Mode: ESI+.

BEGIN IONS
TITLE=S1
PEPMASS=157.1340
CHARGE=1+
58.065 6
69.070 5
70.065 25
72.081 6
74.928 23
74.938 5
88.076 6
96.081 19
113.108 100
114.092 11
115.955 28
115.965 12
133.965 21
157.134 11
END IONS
Ion formula C8H17N2O+; adduct and structure open. tR 255 s. Collision energy 40.

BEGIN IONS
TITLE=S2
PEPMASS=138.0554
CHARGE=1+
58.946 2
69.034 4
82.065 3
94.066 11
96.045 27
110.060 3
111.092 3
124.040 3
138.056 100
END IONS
Ion formula C7H8NO2+; adduct and structure open. Likely class: Pyridines and derivatives. May be an in-source fragment. tR 255 s. Collision energy 40.

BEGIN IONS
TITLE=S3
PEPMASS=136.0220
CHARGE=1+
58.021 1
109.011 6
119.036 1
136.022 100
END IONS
Ion formula C7H6NS+; adduct and structure open. tR 256 s. Collision energy 40.

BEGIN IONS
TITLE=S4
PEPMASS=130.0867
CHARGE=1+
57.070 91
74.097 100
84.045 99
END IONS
Likely formula C6H11NO2 ([M+H]+, ion C6H12NO2+). tR 256 s. Collision energy 40.
Possible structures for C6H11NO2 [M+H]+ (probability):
Pipecolic acid, O=C(O)C1CCCCN1 0.38
N-(2-methylpropyl)-2-oxoacetamide, CC(C)CNC(=O)C=O 0.04
something else 0.58

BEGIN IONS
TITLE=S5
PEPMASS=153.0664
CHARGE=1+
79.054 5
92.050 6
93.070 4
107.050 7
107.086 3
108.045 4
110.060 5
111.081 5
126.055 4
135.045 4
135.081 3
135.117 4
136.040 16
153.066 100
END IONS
Ion formula C7H9N2O2+; adduct and structure open. tR 256 s. Collision energy 40.

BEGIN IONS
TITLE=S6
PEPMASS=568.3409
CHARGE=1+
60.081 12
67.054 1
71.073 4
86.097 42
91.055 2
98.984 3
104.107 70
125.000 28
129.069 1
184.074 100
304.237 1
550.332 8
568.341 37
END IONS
Level 3: LPC 22:6 | C30H50NO7P | [M+H]+. Double-bond position and branching are not determined. tR 256 s. Collision energy 40.

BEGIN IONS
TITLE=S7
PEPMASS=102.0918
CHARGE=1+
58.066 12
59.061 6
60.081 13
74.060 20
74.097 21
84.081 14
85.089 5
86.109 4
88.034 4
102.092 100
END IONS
Ion formula C5H12NO+; adduct and structure open. tR 257 s. Collision energy 40.

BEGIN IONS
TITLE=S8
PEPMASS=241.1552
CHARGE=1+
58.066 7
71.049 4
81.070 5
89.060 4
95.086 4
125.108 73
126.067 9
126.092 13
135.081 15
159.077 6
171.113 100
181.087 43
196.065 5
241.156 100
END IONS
Ion formula C12H21N2O3+; adduct and structure open. tR 258 s. Collision energy 40.

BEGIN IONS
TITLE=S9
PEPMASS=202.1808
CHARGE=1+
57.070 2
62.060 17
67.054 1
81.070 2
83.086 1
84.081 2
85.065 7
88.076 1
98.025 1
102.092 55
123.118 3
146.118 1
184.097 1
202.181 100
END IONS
Fragment formulas: 102.092 C5H12NO+, 62.060 C2H8NO+. Neutral formula C11H23NO2 ([M+H]+); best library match 4-Hydroxy-1-(2-hydroxyethyl)-2,2,6,6-tetramethylpiperidine, SMILES CC1(C)CC(O)CC(C)(C)N1CCO. tR 258 s. Collision energy 40.

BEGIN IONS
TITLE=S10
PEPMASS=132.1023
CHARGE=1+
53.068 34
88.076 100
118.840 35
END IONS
Ion formula C6H14NO2+; adduct and structure open. tR 258 s. Collision energy 40.

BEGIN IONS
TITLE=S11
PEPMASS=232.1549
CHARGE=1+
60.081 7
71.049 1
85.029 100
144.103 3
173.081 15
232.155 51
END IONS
The precursor loses C3H9N (trimethylamine) to 173.081, C4H8O2 (C4H8O2) to 144.103. Marker ions: 85.029 acylcarnitine marker, 60.081 protonated trimethylamine. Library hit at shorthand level: CAR 4:0 | C11H22NO4 | [M]+. tR 259 s. Collision energy 40.

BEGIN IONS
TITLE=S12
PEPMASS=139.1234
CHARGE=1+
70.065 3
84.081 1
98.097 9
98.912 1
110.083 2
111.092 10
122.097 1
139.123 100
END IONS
Fragments: 111.092 C6H11N2+, 98.097 C6H12N+, 84.081 C5H10N+, 70.065 C4H8N+. Ion formula C8H15N2+; adduct and structure open. tR 259 s. Collision energy 40.

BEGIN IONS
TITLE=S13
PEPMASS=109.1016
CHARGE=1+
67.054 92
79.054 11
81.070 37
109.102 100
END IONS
Peaks explained: 81.070 C6H9+, 79.054 C6H7+, 67.054 C5H7+. Ion formula C8H13+; adduct and structure open. tR 260 s. Collision energy 40.

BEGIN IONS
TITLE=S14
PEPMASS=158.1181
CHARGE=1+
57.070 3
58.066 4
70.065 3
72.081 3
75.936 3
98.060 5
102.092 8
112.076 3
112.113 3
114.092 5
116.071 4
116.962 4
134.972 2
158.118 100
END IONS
Ion formula C8H16NO2+; adduct and structure open. tR 261 s. Collision energy 40.

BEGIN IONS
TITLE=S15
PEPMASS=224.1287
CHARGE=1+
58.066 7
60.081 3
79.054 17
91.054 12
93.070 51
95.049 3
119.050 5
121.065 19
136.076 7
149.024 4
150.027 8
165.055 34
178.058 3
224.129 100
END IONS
Ion formula C12H18NO3+; adduct and structure open. tR 261 s. Collision energy 40.
Possible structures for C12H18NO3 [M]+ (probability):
tyrosine betaine, C[N+](C)(C)C(Cc1ccc(O)cc1)C(=O)O 0.10
C[N+](C)(C)CC(OC(=O)O)c1ccccc1 (in silico) 0.05
something else 0.85

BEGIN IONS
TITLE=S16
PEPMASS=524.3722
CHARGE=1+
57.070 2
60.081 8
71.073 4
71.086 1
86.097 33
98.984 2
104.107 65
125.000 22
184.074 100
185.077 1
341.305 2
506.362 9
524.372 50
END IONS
Fragment formulas: 184.074 C5H15NO4P+, 104.107 C5H14NO+, 86.097 C5H12N+. LPC 18:0, C26H54NO7P, [M+H]+; lysophosphatidylcholine by its class-specific fragments. tR 262 s. Collision energy 40.

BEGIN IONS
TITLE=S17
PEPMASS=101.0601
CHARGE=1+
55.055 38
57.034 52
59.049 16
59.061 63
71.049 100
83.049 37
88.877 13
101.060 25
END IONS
Main product ions: 71.049 C4H7O+, 57.034 C3H5O+, 55.055 C4H7+. Ion formula C5H9O2+; adduct and structure open. May be an in-source fragment. tR 262 s. Collision energy 40.

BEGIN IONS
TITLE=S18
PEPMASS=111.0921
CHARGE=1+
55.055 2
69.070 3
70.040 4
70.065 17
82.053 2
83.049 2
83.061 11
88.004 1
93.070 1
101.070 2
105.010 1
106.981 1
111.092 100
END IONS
Ion formula C6H11N2+; adduct and structure open. tR 262 s. Collision energy 40.

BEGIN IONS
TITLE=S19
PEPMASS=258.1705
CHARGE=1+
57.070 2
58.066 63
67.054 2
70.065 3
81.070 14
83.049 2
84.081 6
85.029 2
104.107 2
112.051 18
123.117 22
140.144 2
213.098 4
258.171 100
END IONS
Likely formula C13H23NO4 ([M+H]+, ion C13H24NO4+). tR 262 s. Collision energy 40.
Possible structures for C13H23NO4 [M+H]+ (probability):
4-oxo-4-(2,2,6,6-tetramethylpiperidin-4-yl)oxybutanoic acid, CC1(C)CC(OC(=O)CCC(=O)O)CC(C)(C)N1 0.39
COC(=O)CC(=O)OC1CC(C)(C)NC(C)(C)C1 0.07
something else 0.54

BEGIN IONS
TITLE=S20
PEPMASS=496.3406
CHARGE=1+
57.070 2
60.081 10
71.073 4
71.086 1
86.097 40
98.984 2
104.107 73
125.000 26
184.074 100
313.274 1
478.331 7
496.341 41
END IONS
Peaks explained: 478.331 C24H49NO6P+, 184.074 C5H15NO4P+, 125.000 C2H6O4P+, 104.107 C5H14NO+, 86.097 C5H12N+, 60.081 C3H10N+. [M+H]+ of LPC 16:0, C24H50NO7P (rule-based lipid annotation). The spectrum gives chain length, not branching or attachment site. tR 262 s. Collision energy 40.

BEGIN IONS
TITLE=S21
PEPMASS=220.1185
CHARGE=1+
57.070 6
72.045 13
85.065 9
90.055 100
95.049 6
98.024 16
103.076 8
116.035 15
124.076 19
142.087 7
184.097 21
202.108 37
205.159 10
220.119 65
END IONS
Neutral losses: H2O (water) to 202.108. Level 2: pantothenic acid | C9H17NO5 | [M+H]+ | N(CCC(=O)O)C(=O)C(O)C(C)(C)CO. Compound class: Organic oxygen compounds > Organooxygen compounds. tR 262 s. Collision energy 40.

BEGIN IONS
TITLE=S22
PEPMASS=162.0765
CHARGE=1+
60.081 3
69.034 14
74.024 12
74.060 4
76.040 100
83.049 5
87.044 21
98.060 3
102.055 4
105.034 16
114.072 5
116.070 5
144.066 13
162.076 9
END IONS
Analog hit: 3-hydroxybutyroyl alanine | CC(O)CC(=O)NC(C)C(=O)O | [M+H]+ | delta -14.0157 | -CH2. 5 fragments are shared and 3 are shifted. Likely C6H11NO4, observed as [M+H]+. Most simply one CH2 fewer (demethylated form or lower homolog), position undetermined. The formula is firmer than the structure. tR 262 s. Collision energy 40.

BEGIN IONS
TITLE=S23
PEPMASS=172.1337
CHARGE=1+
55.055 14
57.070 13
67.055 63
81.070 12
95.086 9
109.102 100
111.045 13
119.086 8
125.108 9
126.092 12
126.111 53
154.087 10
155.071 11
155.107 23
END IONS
Ion formula C9H18NO2+; adduct and structure open. tR 263 s. Collision energy 40.

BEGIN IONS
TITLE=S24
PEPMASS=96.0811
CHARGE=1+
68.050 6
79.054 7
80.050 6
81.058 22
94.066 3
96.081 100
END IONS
Ion formula C6H10N+; adduct and structure open. tR 264 s. Collision energy 40.

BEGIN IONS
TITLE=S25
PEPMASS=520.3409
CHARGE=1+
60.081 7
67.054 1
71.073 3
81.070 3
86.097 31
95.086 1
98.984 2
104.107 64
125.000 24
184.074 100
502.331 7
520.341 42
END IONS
lysophosphatidylcholine; LPC 18:2; C26H50NO7P; [M+H]+. The chain is known only by its carbons and double bonds. tR 264 s. Collision energy 40.

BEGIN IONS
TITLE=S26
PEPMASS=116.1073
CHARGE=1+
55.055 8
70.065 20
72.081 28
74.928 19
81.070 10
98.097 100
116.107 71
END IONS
Main product ions: 98.097 C6H12N+, 72.081 C4H10N+, 70.065 C4H8N+. Ion formula C6H14NO+; adduct and structure open. tR 264 s. Collision energy 40.

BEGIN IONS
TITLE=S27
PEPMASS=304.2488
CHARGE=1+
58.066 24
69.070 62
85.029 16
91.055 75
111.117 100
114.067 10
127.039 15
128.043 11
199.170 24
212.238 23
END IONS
Ion formula C16H34NO4+; adduct and structure open. tR 264 s. Collision energy 40.

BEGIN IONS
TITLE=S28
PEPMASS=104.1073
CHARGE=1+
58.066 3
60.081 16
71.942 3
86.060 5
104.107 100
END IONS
Ion formula C5H14NO+; adduct and structure open. Likely class: Organonitrogen compounds. May be an in-source fragment. tR 265 s. Collision energy 40.

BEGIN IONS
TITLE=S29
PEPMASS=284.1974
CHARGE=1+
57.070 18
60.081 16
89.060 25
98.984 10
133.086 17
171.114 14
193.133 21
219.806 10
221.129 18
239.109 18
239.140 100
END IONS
Main product ions: 239.140 C12H19N2O3+, 193.133 C11H17N2O+. Best ion formula, uncertain: C14H26N3O3+. tR 265 s. Collision energy 40.

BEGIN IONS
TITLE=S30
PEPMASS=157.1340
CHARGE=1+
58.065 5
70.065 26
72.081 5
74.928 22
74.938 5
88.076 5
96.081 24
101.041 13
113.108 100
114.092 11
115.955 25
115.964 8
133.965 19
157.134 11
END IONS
Fragments: 114.092 C6H12NO+, 113.108 C6H13N2+, 96.081 C6H10N+, 70.065 C4H8N+. Ion formula C8H17N2O+; adduct and structure open. tR 266 s. Collision energy 40.

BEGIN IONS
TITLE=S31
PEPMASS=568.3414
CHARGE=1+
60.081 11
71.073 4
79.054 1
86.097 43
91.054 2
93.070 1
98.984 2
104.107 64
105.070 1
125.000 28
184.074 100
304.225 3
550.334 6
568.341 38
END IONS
Peaks explained: 184.074 C5H15NO4P+, 125.000 C2H6O4P+, 104.107 C5H14NO+, 86.097 C5H12N+. [M+H]+ of LPC 22:6, C30H50NO7P (rule-based lipid annotation). Double-bond position and branching are not determined. tR 268 s. Collision energy 40.

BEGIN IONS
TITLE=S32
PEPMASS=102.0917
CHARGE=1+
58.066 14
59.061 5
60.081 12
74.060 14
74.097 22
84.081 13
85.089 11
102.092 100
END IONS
Ion formula C5H12NO+; adduct and structure open. tR 268 s. Collision energy 40.

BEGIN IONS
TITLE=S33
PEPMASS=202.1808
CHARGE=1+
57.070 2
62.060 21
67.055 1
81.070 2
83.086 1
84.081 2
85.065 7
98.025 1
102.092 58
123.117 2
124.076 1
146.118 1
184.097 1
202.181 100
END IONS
Characteristic ions: 84.081 tetrahydropyridinium (piperidine type). C11H23NO2, seen as [M+H]+. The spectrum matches 4-Hydroxy-1-(2-hydroxyethyl)-2,2,6,6-tetramethylpiperidine, CC1(C)CC(O)CC(C)(C)N1CCO (MSI level 2). tR 268 s. Collision energy 40.

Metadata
Instrument: Thermo Q Exactive HF-X Orbitrap
Preparation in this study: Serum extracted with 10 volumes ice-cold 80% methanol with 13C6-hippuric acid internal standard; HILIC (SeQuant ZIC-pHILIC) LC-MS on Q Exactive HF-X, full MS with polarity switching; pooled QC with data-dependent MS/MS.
Method: positive ion data-dependent MS/MS
Run type: pooled QC
Sample: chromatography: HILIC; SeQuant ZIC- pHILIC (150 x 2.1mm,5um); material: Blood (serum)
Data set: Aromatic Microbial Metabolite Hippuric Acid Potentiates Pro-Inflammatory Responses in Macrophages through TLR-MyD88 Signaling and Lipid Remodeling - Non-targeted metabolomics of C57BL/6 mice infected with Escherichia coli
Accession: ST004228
